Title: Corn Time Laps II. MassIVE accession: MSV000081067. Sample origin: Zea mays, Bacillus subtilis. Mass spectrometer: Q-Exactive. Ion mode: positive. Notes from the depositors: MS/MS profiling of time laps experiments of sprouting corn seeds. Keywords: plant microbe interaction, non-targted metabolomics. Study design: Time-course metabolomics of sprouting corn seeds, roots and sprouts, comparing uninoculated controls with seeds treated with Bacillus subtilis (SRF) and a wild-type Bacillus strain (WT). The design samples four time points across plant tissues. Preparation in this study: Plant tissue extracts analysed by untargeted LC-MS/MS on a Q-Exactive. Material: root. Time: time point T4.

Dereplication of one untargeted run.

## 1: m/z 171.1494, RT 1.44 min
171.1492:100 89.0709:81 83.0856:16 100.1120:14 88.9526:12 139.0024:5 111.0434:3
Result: Ion C9H19N2O+, likely [M+H]+ of C9H18N2O; structure open. (p = 0.93).
Chance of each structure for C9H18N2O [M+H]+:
  0.04 2-amino-N-cyclohexylpropanamide, CC(N)C(=O)NC1CCCCC1
  0.04 2-(methylamino)-N-(1-methylcyclopentyl)acetamide, CNCC(=O)NC1(C)CCCC1
  0.04 1-Cyclohexyl-3-ethylurea, CCNC(=O)NC1CCCCC1
  0.88 not listed
Fragment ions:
  83.0856: C6H11+ (loss of C3H8N2O)
  89.0709: C3H9N2O+ (loss of C6H10)
  100.1120: C6H14N+ (loss of C3H5NO)
  171.1492: C9H19N2O+ (precursor)

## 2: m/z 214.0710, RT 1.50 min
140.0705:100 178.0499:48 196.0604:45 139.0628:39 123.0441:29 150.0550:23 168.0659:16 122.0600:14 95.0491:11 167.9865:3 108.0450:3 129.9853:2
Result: Ion C9H12NO5+, likely [M+H]+ of C9H11NO5; structure open. (p = 1.00).
Fragment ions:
  95.0491: C6H7O+
  122.0600: C7H8NO+ (loss of C2H4O4)
  123.0441: C7H7O2+ (loss of C2H5NO3)
  139.0628: C7H9NO2+•
  140.0705: C7H10NO2+ (loss of C2H2O3)
  150.0550: C8H8NO2+ (loss of CH2O2 + H2O)
  168.0659: C8H10NO3+ (loss of CH2O2)
  178.0499: C9H8NO3+ (loss of 2 H2O)
  196.0604: C9H10NO4+ (loss of H2O)

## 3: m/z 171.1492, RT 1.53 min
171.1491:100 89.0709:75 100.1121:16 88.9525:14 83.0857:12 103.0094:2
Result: Ion C9H19N2O+, likely [M+H]+ of C9H18N2O; structure open. (p = 0.94).
Chance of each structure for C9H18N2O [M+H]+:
  0.04 2-amino-N-cyclohexylpropanamide, CC(N)C(=O)NC1CCCCC1
  0.04 2-(methylamino)-N-(1-methylcyclopentyl)acetamide, CNCC(=O)NC1(C)CCCC1
  0.04 1-Cyclohexyl-3-ethylurea, CCNC(=O)NC1CCCCC1
  0.88 not listed
Fragment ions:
  83.0857: C6H11+ (loss of C3H8N2O)
  89.0709: C3H9N2O+ (loss of C6H10)
  100.1121: C6H14N+ (loss of C3H5NO)
  171.1491: C9H19N2O+ (precursor)

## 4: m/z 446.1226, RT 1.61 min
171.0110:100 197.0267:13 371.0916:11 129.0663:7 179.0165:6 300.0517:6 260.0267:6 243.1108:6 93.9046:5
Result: Ion C17H24N3O9S+, likely [M+H]+ of C17H23N3O9S; structure open. Class: Carboxylic acids and derivatives. (p = 0.96).
Chance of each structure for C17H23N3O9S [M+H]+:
  0.07 COc1cc(O)cc(SCC(NC(=O)CCC(N)C(=O)O)C(=O)NCC(=O)O)c1O
  0.04 Cc1c(O)cc(O)c(O)c1SCC(NC(=O)CCC(N)C(=O)O)C(=O)NCC(=O)O (in silico)
  0.04 Cc1cc(O)c(O)c(O)c1SCC(NC(=O)CCC(N)C(=O)O)C(=O)NCC(=O)O (in silico)
  0.03 Cc1c(SCC(NC(=O)CCC(N)C(=O)O)C(=O)NCC(=O)O)cc(O)c(O)c1O (in silico)
  0.82 not listed
Fragment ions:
  129.0663: C5H9N2O2+
  171.0110: C7H7O3S+
  179.0165: C9H7O2S+
  197.0267: C9H9O3S+
  300.0517: C15H10NO6+
  371.0916: C15H19N2O7S+ (loss of C2H5NO2)

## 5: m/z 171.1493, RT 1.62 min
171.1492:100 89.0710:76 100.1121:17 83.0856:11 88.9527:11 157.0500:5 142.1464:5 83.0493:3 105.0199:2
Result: Ion C9H19N2O+, likely [M+H]+ of C9H18N2O; structure open. (p = 0.92).
Chance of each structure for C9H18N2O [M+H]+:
  0.04 2-amino-N-cyclohexylpropanamide, CC(N)C(=O)NC1CCCCC1
  0.04 2-(methylamino)-N-(1-methylcyclopentyl)acetamide, CNCC(=O)NC1(C)CCCC1
  0.04 1-Cyclohexyl-3-ethylurea, CCNC(=O)NC1CCCCC1
  0.88 not listed
Fragment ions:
  83.0856: C6H11+ (loss of C3H8N2O)
  89.0710: C3H9N2O+ (loss of C6H10)
  100.1121: C6H14N+ (loss of C3H5NO)
  171.1492: C9H19N2O+ (precursor)

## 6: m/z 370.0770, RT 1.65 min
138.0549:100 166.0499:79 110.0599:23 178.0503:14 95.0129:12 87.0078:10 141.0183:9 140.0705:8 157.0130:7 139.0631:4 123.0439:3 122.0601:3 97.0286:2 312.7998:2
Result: The ion is C15H16NO10+. (p = 0.97).
Fragment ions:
  87.0078: C3H3O3+
  95.0129: C5H3O2+
  110.0599: C6H8NO+
  138.0549: C7H8NO2+
  140.0705: C7H10NO2+
  141.0183: C6H5O4+
  157.0130: C6H5O5+
  166.0499: C8H8NO3+
  178.0503: C9H8NO3+

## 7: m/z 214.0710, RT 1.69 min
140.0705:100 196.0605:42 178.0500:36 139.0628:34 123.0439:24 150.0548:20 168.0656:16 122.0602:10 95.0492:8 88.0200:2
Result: Ion C9H12NO5+, likely [M+H]+ of C9H11NO5; structure open. (p = 1.00).
Fragment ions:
  95.0492: C6H7O+
  122.0602: C7H8NO+ (loss of C2H4O4)
  123.0439: C7H7O2+ (loss of C2H5NO3)
  139.0628: C7H9NO2+•
  140.0705: C7H10NO2+ (loss of C2H2O3)
  150.0548: C8H8NO2+ (loss of CH2O2 + H2O)
  168.0656: C8H10NO3+ (loss of CH2O2)
  178.0500: C9H8NO3+ (loss of 2 H2O)
  196.0605: C9H10NO4+ (loss of H2O)

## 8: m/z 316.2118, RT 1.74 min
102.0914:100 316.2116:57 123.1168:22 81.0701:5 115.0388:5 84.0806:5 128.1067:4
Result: Ion C16H30NO5+, likely [M+H]+ of C16H29NO5; structure open. Class: Fatty Acyls. (p = 0.91).
Chance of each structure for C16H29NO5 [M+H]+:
  0.11 COC(=O)CCC(=O)OCCN1C(C)(C)CC(O)CC1(C)C
  0.03 CC1(C)CC(OC(=O)CCCC(=O)O)CC(C)(C)N1CCO (in silico)
  0.03 COC(=O)CCC(=O)OC1CC(C)(C)N(CCO)C(C)(C)C1 (in silico)
  0.83 not listed
Fragment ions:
  81.0701: C6H9+
  84.0806: C5H10N+
  102.0914: C5H12NO+
  115.0388: C5H7O3+
  123.1168: C9H15+
  316.2116: C16H30NO5+ (precursor)

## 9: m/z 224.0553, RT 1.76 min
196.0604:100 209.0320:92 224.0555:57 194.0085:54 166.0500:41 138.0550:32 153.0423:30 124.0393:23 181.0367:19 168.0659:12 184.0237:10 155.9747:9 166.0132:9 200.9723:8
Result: Best ion formula, uncertain: C10H10NO5+. (p = 0.81).
Fragment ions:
  124.0393: C6H6NO2+
  138.0550: C7H8NO2+ (loss of C3H2O3)
  153.0423: C7H7NO3+•
  166.0132: C7H4NO4+ (loss of C3H6O)
  166.0500: C8H8NO3+ (loss of C2H2O2)
  168.0659: C8H10NO3+ (loss of C2O2)
  181.0367: C8H7NO4+•
  184.0237: C7H6NO5+ (loss of C3H4)
  196.0604: C9H10NO4+ (loss of CO)
  209.0320: C9H7NO5+•
  224.0555: C10H10NO5+ (precursor)

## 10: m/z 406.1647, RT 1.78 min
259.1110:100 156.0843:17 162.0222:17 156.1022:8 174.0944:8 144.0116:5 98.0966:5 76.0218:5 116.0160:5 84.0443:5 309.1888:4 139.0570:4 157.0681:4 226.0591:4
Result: Ion C16H28N3O7S+, likely [M+H]+ of C16H27N3O7S; structure open. (p = 0.92).
Chance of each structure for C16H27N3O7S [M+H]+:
  0.37 CCCC(CC=O)SCC(NC(=O)CCC(N)C(=O)O)C(=O)NCC(=O)O
  0.63 not listed
Fragment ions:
  76.0218: C2H6NS+
  84.0443: C4H6NO+
  98.0966: C6H12N+
  116.0160: C4H6NOS+
  139.0570: C8H11S+
  144.0116: C5H6NO2S+
  156.0843: C8H14NS+
  156.1022: C8H14NO2+
  157.0681: C8H13OS+
  162.0222: C5H8NO3S+
  174.0944: C8H16NOS+
  259.1110: C11H19N2O3S+

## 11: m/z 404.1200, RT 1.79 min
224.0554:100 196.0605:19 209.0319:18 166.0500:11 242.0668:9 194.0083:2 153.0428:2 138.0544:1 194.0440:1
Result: Ion C16H22NO11+, likely [M+H]+ of C16H21NO11; structure open. (p = 0.99).
Fragment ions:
  166.0500: C8H8NO3+
  196.0605: C9H10NO4+
  209.0319: C9H7NO5+•
  224.0554: C10H10NO5+
  242.0668: C10H12NO6+

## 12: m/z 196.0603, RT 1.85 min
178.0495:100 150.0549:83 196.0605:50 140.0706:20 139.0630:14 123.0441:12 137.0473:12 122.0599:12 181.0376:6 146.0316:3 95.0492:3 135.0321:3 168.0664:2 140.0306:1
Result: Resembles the [M+H]+ spectrum of DIBOA (O=C1C(O)Oc2ccccc2N1O, m/z 182.0448); the precursor differs by +CH2. (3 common, 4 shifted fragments) Likely C9H9NO4, observed as [M+H]+. The link is tentative. Possibly an in-source product of 11.
Fragment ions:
  95.0492: C6H7O+
  122.0599: C7H8NO+ (loss of C2H2O3)
  123.0441: C7H7O2+ (loss of C2H3NO2)
  137.0473: C7H7NO2+•
  150.0549: C8H8NO2+ (loss of CH2O2)
  168.0664: C8H10NO3+ (loss of CO)
  178.0495: C9H8NO3+ (loss of H2O)
  196.0605: C9H10NO4+ (precursor)

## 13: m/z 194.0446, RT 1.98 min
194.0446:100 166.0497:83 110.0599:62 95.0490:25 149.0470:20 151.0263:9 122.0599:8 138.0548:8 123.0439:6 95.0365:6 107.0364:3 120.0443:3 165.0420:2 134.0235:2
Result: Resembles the [M+H]+ spectrum of Coixol (COc1ccc2[nH]c(=O)oc2c1, m/z 166.0499); the precursor differs by +CO. 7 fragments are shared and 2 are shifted. Ion C9H8NO4+, neutral C9H7NO4. The link is tentative.
Fragment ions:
  95.0490: C6H7O+ (loss of C3HNO3)
  110.0599: C6H8NO+ (loss of C3O3)
  122.0599: C7H8NO+ (loss of C2O3)
  123.0439: C7H7O2+ (loss of C2HNO2)
  134.0235: C7H4NO2+ (loss of C2H4O2)
  138.0548: C7H8NO2+ (loss of C2O2)
  151.0263: C7H5NO3+•
  166.0497: C8H8NO3+ (loss of CO)
  194.0446: C9H8NO4+ (precursor)

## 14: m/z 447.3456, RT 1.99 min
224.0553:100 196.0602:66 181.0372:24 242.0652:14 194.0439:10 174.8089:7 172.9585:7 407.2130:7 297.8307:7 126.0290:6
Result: Unassigned.

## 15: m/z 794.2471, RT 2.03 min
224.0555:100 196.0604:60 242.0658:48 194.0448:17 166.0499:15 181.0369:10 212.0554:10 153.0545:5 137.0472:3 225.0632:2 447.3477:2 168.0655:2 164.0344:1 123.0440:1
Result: No confident match or formula.

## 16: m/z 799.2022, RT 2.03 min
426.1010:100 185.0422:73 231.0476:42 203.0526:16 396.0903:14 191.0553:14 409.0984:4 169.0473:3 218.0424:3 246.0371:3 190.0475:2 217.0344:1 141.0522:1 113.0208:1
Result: Unassigned.

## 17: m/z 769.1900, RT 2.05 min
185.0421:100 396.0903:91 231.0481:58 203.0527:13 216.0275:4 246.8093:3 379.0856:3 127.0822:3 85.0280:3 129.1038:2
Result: The ion is C30H38N2NaO20+. (p = 0.97).
Fragment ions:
  185.0421: C6H10NaO5+
  203.0527: C6H12NaO6+
  231.0481: C7H12NaO7+
  396.0903: C15H19NNaO10+

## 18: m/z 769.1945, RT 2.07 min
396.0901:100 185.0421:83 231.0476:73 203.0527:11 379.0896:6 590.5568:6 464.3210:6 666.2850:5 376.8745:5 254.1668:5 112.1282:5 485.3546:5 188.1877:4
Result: The ion is C30H38N2NaO20+. (p = 0.97).
Fragment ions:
  185.0421: C6H10NaO5+
  203.0527: C6H12NaO6+
  231.0476: C7H12NaO7+
  379.0896: C18H16N2NaO6+
  396.0901: C15H19NNaO10+

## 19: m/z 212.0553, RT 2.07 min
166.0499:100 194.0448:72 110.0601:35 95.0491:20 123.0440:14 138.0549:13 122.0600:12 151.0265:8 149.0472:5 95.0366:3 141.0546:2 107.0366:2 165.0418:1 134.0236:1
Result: The ion is C9H10NO5+. Class: Benzoxazines. (p = 1.00).
Fragment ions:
  95.0491: C6H7O+
  110.0601: C6H8NO+
  122.0600: C7H8NO+ (loss of C2H2O4)
  123.0440: C7H7O2+ (loss of C2H3NO3)
  138.0549: C7H8NO2+ (loss of C2H2O3)
  166.0499: C8H8NO3+ (loss of CH2O2)
  194.0448: C9H8NO4+ (loss of H2O)

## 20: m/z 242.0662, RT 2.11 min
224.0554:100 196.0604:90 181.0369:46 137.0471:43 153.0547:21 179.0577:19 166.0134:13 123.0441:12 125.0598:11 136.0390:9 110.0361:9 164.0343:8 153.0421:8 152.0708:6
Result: The ion is C10H12NO6+. (p = 1.00).
Fragment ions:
  123.0441: C7H7O2+
  125.0598: C7H9O2+
  136.0390: C7H6NO2+
  137.0471: C7H7NO2+•
  152.0708: C8H10NO2+ (loss of C2H2O4)
  153.0547: C8H9O3+ (loss of C2H3NO3)
  164.0343: C8H6NO3+ (loss of C2H6O3)
  166.0134: C7H4NO4+ (loss of C3H8O2)
  179.0577: C9H9NO3+•
  181.0369: C8H7NO4+•
  196.0604: C9H10NO4+ (loss of CH2O2)
  224.0554: C10H10NO5+ (loss of H2O)

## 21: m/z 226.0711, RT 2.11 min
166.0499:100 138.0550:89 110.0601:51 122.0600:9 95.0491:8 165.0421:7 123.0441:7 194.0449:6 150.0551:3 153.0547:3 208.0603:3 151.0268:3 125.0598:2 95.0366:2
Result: C10H11NO5, [M+H]+: HDMBOA or an isomer (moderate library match). CON1C(=O)C(O)Oc2cc(OC)ccc21. Belongs to Organoheterocyclic compounds / Benzoxazines.
Fragment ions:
  110.0601: C6H8NO+
  122.0600: C7H8NO+
  138.0550: C7H8NO2+ (loss of C3H4O3)
  150.0551: C8H8NO2+ (loss of C2H4O3)
  166.0499: C8H8NO3+ (loss of C2H4O2)

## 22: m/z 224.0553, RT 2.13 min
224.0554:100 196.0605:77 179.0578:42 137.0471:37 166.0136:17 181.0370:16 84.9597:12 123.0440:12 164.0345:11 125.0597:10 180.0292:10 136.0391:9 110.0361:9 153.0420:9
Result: The ion is C10H10NO5+. (p = 1.00).
Fragment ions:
  110.0361: C6H6O2+•
  123.0440: C7H7O2+
  125.0597: C7H9O2+ (loss of C3HNO3)
  136.0391: C7H6NO2+ (loss of C3H4O3)
  137.0471: C7H7NO2+•
  153.0420: C7H7NO3+•
  164.0345: C8H6NO3+ (loss of C2H4O2)
  166.0136: C7H4NO4+ (loss of C3H6O)
  179.0578: C9H9NO3+•
  180.0292: C8H6NO4+ (loss of C2H4O)
  181.0370: C8H7NO4+•
  196.0605: C9H10NO4+ (loss of CO)
  224.0554: C10H10NO5+ (precursor)

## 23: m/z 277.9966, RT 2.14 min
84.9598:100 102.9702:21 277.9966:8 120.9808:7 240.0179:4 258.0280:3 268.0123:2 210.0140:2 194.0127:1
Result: Unassigned.

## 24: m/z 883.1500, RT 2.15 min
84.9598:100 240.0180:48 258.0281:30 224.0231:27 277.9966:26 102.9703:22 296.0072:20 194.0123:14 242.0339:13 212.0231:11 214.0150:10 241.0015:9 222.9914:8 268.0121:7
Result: Not annotated.

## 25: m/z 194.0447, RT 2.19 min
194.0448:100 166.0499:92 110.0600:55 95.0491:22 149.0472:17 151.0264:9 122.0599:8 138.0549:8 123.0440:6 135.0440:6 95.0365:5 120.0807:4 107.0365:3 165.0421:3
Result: The ion is C9H8NO4+. (p = 1.00).
Fragment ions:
  95.0491: C6H7O+ (loss of C3HNO3)
  110.0600: C6H8NO+ (loss of C3O3)
  122.0599: C7H8NO+ (loss of C2O3)
  123.0440: C7H7O2+ (loss of C2HNO2)
  135.0440: C8H7O2+ (loss of CHNO2)
  138.0549: C7H8NO2+ (loss of C2O2)
  149.0472: C8H7NO2+•
  166.0499: C8H8NO3+ (loss of CO)
  194.0448: C9H8NO4+ (precursor)

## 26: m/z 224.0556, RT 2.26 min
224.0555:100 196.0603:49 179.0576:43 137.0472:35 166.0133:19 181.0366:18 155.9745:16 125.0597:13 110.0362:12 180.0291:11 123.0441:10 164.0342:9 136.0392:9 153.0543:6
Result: The ion is C10H10NO5+. (p = 1.00).
Fragment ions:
  110.0362: C6H6O2+•
  123.0441: C7H7O2+
  125.0597: C7H9O2+ (loss of C3HNO3)
  136.0392: C7H6NO2+ (loss of C3H4O3)
  137.0472: C7H7NO2+•
  153.0543: C8H9O3+ (loss of C2HNO2)
  164.0342: C8H6NO3+ (loss of C2H4O2)
  166.0133: C7H4NO4+ (loss of C3H6O)
  179.0576: C9H9NO3+•
  180.0291: C8H6NO4+ (loss of C2H4O)
  181.0366: C8H7NO4+•
  196.0603: C9H10NO4+ (loss of CO)
  224.0555: C10H10NO5+ (precursor)

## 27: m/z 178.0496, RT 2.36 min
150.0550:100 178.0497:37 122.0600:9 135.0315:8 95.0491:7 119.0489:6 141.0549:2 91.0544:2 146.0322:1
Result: The ion is C9H8NO3+. (p = 1.00).
Fragment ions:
  95.0491: C6H7O+ (loss of C3HNO2)
  119.0489: C8H7O+ (loss of CHNO2)
  122.0600: C7H8NO+ (loss of C2O2)
  150.0550: C8H8NO2+ (loss of CO)
  178.0497: C9H8NO3+ (precursor)

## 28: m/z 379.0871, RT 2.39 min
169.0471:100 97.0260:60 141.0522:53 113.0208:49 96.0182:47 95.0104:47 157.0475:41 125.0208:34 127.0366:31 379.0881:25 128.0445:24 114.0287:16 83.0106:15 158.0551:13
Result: Not annotated.

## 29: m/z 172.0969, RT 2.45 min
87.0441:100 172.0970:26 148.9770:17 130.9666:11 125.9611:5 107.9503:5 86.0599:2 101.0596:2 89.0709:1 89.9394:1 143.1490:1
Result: The ion is C8H14NO3+. Possibly formed in the source. (p = 0.97).
Fragment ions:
  87.0441: C4H7O2+ (loss of C4H7NO)
  172.0970: C8H14NO3+ (precursor)

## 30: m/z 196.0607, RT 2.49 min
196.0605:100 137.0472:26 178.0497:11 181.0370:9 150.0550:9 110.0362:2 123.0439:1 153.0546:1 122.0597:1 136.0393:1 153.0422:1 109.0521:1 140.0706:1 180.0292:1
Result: The ion is C9H10NO4+. (p = 1.00).
Fragment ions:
  122.0597: C7H8NO+ (loss of C2H2O3)
  123.0439: C7H7O2+ (loss of C2H3NO2)
  136.0393: C7H6NO2+ (loss of C2H4O2)
  137.0472: C7H7NO2+•
  150.0550: C8H8NO2+ (loss of CH2O2)
  153.0546: C8H9O3+ (loss of HNCO)
  178.0497: C9H8NO3+ (loss of H2O)
  181.0370: C8H7NO4+•
  196.0605: C9H10NO4+ (precursor)

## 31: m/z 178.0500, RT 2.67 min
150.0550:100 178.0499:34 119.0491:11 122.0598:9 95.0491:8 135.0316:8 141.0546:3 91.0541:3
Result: Ion C9H8NO3+, likely [M+H]+ of C9H7NO3; structure open. (p = 0.81).
Chance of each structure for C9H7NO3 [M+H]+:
  0.18 5-Methoxyisatin, COc1ccc2c(c1)C(=O)C(=O)N2
  0.82 not listed
Fragment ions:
  95.0491: C6H7O+ (loss of C3HNO2)
  119.0491: C8H7O+ (loss of CHNO2)
  122.0598: C7H8NO+ (loss of C2O2)
  150.0550: C8H8NO2+ (loss of CO)
  178.0499: C9H8NO3+ (precursor)

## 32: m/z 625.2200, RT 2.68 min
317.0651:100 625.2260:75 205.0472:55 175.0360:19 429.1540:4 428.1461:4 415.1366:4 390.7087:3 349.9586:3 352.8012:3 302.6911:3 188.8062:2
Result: No confident match or formula.

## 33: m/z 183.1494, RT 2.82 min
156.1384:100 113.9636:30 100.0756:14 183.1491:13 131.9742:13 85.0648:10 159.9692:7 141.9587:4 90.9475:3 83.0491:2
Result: Ion C10H19N2O+, likely [M+H]+ of C10H18N2O; structure open. (p = 0.94).
Fragment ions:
  85.0648: C5H9O+ (loss of C5H10N2)
  100.0756: C5H10NO+ (loss of C5H9N)
  156.1384: C9H18NO+ (loss of HCN)
  183.1491: C10H19N2O+ (precursor)
